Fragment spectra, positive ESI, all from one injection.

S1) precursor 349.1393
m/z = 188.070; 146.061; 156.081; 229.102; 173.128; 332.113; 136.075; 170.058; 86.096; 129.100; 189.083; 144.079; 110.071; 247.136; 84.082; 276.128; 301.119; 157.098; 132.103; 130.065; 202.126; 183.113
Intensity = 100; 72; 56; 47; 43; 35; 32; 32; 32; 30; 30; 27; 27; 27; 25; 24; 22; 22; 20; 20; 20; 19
assignment = C11H10NO2+; C9H8NO+; C11H10N+; -; -; C17H18NO6+ loss of NH3; C8H10NO+; C8H10O4+•; C5H12N+; -; -; -; -; -; -; -; C16H17N2O4+ loss of CH4O2; C7H13N2O2+; -; C9H8N+; -; C9H15N2O2+
-> The ion is C17H21N2O6+. Estimated probability 0.94. Observed at 1.9 min.

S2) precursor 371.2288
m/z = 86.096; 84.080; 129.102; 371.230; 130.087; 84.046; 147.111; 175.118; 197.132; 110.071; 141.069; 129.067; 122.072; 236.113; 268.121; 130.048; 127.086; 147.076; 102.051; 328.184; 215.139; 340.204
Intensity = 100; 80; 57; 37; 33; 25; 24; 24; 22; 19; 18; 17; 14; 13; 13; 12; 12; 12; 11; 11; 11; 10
assignment = C5H12N+; C5H10N+; C6H13N2O+; C17H31N4O5+ (precursor); C6H12NO2+; -; -; C6H15N4O2+; C15H17+; C5H8N3+; -; C5H9N2O2+; C6H8N3+; -; -; -; -; C5H11N2O3+; -; -; C10H19N2O3+; -
-> The ion is C17H31N4O5+. Estimated probability 0.95. Observed at 1.4 min.

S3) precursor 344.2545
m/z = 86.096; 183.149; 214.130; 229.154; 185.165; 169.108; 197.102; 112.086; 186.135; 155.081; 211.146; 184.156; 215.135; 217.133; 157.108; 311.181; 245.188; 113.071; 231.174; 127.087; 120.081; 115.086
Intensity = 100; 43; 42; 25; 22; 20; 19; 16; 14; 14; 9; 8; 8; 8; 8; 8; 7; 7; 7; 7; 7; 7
assignment = C5H12N+; C10H19N2O+; -; C11H21N2O3+; C10H21N2O+; -; -; C5H10N3+; -; C7H11N2O2+; -; -; -; -; -; -; -; C5H9N2O+; C16H23O+; C6H11N2O+; C8H10N+; C5H11N2O+
-> The ion is C17H34N3O4+. Estimated probability 0.94. Observed at 2.6 min.
Structure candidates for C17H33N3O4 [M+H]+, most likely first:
  Leu-Val-Ile, CCC(C)C(NC(=O)C(NC(=O)C(N)CC(C)C)C(C)C)C(=O)O, p=0.09
  Leu-Val-Leu, CC(C)CC(N)C(=O)NC(C(=O)NC(CC(C)C)C(=O)O)C(C)C, p=0.06
  Ile-Ile-Val, CCC(C)C(N)C(=O)NC(C(=O)NC(C(=O)O)C(C)C)C(C)CC, p=0.05
  something else, p=0.80

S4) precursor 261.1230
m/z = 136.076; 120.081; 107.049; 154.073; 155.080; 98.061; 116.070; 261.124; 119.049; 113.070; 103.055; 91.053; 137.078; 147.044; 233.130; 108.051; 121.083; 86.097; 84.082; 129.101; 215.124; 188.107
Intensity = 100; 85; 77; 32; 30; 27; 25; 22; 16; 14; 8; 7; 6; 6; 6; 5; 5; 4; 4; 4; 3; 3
assignment = C8H10NO+; -; C7H7O+; C7H10N2O2+•; C7H11N2O2+; C5H8NO+; -; C14H17N2O3+ (precursor); C8H7O+; C5H9N2O+; -; C7H7+; -; C9H7O2+; -; -; -; -; -; -; -; C12H14NO+ loss of C2H3NO2
-> C14H16N2O3, [M+H]+: cyclo(tyrosyl-prolyl) or an isomer (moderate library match). C12CCCN1C(=O)C(Cc1ccc(O)cc1)N=C2O. Belongs to Organic acids and derivatives > Carboxylic acids and derivatives. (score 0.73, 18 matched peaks). Observed at 2.4 min.

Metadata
Organism: Actinomyces viscosus
Instrument: maXis
Material: bacterial culture
Medium: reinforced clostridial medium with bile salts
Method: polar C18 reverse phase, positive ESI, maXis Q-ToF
Time: 72 h anaerobic incubation
Extract: methanol
Strain: Actinomyces viscosus C505
Dataset: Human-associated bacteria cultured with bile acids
